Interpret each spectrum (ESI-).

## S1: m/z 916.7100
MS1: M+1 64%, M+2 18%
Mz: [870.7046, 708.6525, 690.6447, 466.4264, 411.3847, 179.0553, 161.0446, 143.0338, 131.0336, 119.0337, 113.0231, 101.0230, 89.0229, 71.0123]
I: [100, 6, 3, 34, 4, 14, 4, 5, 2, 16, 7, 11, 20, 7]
ann: ["C50H96NO10-", "C44H86NO5-", null, "C29H56NO3-", "C26H51O3-", "C6H11O6-", null, null, null, null, null, null, null, null]
Result: The ion is C51H98NO12-. RT 1374 s. CE 21.5.

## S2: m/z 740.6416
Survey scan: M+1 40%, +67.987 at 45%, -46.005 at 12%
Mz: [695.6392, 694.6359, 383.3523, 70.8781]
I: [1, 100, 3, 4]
ann: [null, "C43H84NO5-", null, null]
Result: The ion is C44H86NO7-. Class: Sphingolipids. RT 1361 s. CE 21.5.

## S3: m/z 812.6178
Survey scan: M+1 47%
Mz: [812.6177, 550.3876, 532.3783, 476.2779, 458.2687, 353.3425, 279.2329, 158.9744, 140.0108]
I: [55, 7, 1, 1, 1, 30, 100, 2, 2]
ann: ["C46H87NO8P- (precursor)", "C28H57NO7P-", null, null, null, "C23H45O2-", "C18H31O2-", null, null]
Result: [M-H]- of PE 18:2_23:0, C46H88NO8P (rule-based lipid annotation). Double-bond positions are not determined. RT 1365 s. CE 21.5.

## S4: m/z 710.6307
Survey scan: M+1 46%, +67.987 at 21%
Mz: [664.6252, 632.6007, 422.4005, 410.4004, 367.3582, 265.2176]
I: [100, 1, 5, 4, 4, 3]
ann: ["C42H82NO4-", null, "C27H52NO2-", null, "C24H47O2-", null]
Result: The ion is C43H84NO6-. RT 1369 s. CE 21.5.

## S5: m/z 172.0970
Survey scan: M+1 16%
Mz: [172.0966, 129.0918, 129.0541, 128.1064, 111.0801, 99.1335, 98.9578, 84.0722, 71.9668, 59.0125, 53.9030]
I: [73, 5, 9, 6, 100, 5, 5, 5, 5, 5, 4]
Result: No confident match or formula. RT 1362 s. CE 21.5.

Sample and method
Organism: Solanum lycopersicum
Instrument: Thermo Q Exactive Plus Orbitrap
Strain: Moneymaker
Extract: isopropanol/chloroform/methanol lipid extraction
Treatment: control (no waterlogging)
Method: C30 reversed phase, negative mode
Material: roots
Run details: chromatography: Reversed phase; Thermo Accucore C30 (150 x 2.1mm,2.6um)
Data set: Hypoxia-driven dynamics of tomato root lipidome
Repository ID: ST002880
